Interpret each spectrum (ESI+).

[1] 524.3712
**DOMINANT (> 60 %)** 104.1071 [C5H14NO+]	184.0735 [C5H15NO4P+]
**MINOR (5–25 %)** 86.0966 [C5H12N+]
**TRACE (≤ 5 %)** 60.0812	105.1105	124.9995	185.0778	258.1100	341.3050	506.3628
lysophosphatidylcholine; LPC 18:0; C26H54NO7P; [M+H]+. It comes off at 14.8 min.

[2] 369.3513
**DOMINANT (> 60 %)** 95.0857 [C7H11+]	109.1014 [C8H13+]	147.1170 [C11H15+]	161.1327 [C12H17+]
**MAJOR (25–60 %)** 81.0701 [C6H9+]	83.0857 [C6H11+]	123.1170 [C9H15+]	135.1171 [C10H15+]	149.1328 [C11H17+]	175.1484 [C13H19+]	369.3517 [C27H45+ precursor]
**MINOR (5–25 %)** 57.0703 [C4H9+]	69.0701 [C5H9+]	71.0858 [C5H11+]	93.0701 [C7H9+]	97.1014 [C7H13+]	105.0700 [C8H9+]	107.0858 [C8H11+]	111.1171 [C8H15+]	119.0858 [C9H11+]	121.1014 [C9H13+]	133.1015 [C10H13+]	163.1481 [C12H19+]	189.1641 [C14H21+]	203.1795 [C15H23+]	215.1797 [C16H23+]	243.2109 [C18H27+]	259.2431 [C19H31+]
Ion formula C27H45+; adduct and structure open. Estimated probability 1.00. It comes off at 14.8 min.

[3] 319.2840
**DOMINANT (> 60 %)** 89.0599
**MAJOR (25–60 %)** 57.0703 [C4H9+]	71.0858 [C5H11+]
**MINOR (5–25 %)** 85.1013 [C6H13+]	133.0860
**TRACE (≤ 5 %)** 61.9054	107.0698 [C4H11O3+]	117.8716	151.0970 [C6H15O4+]
[M+H]+ of Triethylene Glycol Monododecyl Ether (C18H38O4); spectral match. CCCCCCCCCCCCOCCOCCOCCO The spectrum does not place double bonds or branches. It comes off at 14.8 min.

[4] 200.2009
**DOMINANT (> 60 %)** 200.2011 [C12H26NO+ precursor]
**MINOR (5–25 %)** 69.0701 [C5H9+]	111.1171 [C8H15+]
**TRACE (≤ 5 %)** 57.0703 [C4H9+]	64.9777	70.0737	71.0858 [C5H11+]	72.0447 [C3H6NO+]	74.0601 [C3H8NO+]	83.0858 [C6H11+]	85.1013 [C6H13+]	88.9690	90.9767	112.1203	114.0553	114.0914 [C6H12NO+]	128.9512	130.1228 [C7H16NO+]	146.9615	153.9564	156.8923	158.1546 [C9H20NO+]
Ion formula C12H26NO+; adduct and structure open. Estimated probability 0.99. It comes off at 15.0 min.

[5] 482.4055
**DOMINANT (> 60 %)** 89.0600
**MAJOR (25–60 %)** 57.0704 [C4H9+]	71.0857 [C5H11+]	133.0862
**MINOR (5–25 %)** 73.0653 [C4H9O+]	83.0857 [C6H11+]	85.1017 [C6H13+]
**TRACE (≤ 5 %)** 82.0432	92.0781	222.8579	362.3208
Ion C25H56NO7+, likely [M+NH4]+ of C25H52O7; structure open. Estimated probability 0.95. It comes off at 15.2 min.
Candidates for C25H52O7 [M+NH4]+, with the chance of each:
  CCCCCCCCCCCCCOCCOCCOCCOCCOCCOCCO (30%)
  CC(C)CCCCCCCCCCOCCOCCOCCOCCOCCOCCO (11%)
  none of these (59%)

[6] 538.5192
**DOMINANT (> 60 %)** 264.2689 [C18H34N+]
**MINOR (5–25 %)** 265.2726	282.2791 [C18H36NO+]
**TRACE (≤ 5 %)** 57.0705	84.0550	87.0214	121.0120	196.9708	243.0699	252.2685 [C17H34N+]	264.2408	378.7431	386.0246
Lipid: Cer 18:1;O2/16:0 (C34H67NO3, [M+H]+). It comes off at 15.2 min.

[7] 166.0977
**DOMINANT (> 60 %)** 124.0873 [C6H10N3+]
**MAJOR (25–60 %)** 166.0976 [C8H12N3O+ precursor]
**MINOR (5–25 %)** 107.0605 [C6H7N2+]	125.0716 [C6H9N2O+]	125.0823	148.0871 [C8H10N3+]
**TRACE (≤ 5 %)** 81.0426	83.0606 [C4H7N2+]	84.0447	125.0906	149.0234	149.0712	149.0819
Ion C8H12N3O+, likely [M+H]+ of C8H11N3O; structure open. Estimated probability 0.89. It comes off at 15.2 min.
Candidates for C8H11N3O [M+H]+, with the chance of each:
  N-(2,5-dimethylpyrimidin-4-yl)acetamide, CC(=O)Nc1nc(C)ncc1C (in silico) (9%)
  CC(=O)Nc1cnc(C)nc1C (in silico) (4%)
  CC(=O)Nc1nc(C)cnc1C (in silico) (4%)
  none of these (83%)

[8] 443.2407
**DOMINANT (> 60 %)** 371.1841 [C20H28NaO5+]
**MAJOR (25–60 %)** 259.0581 [C12H12NaO5+]	301.1415 [C16H22NaO4+]
**MINOR (5–25 %)** 92.0789	189.0160 [C8H6NaO4+]	372.1866	443.2420 [C24H36NaO6+ precursor]
**TRACE (≤ 5 %)** 78.0075	89.0600	90.8998	125.0962	140.1511	143.1069 [C8H15O2+]	171.0058	260.0611	308.0648	331.1149 [C16H20NaO6+]
Ion C24H36NaO6+, likely [M+Na]+ of C24H36O6; structure open. Estimated probability 0.92. It comes off at 15.2 min.

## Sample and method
Method: positive mode, data-dependent MS2, Q Exactive
Run type: pooled QC
Study: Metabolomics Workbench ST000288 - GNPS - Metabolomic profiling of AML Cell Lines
Keywords: Metabolomics Workbench, ST000288, In vitro study
Accession: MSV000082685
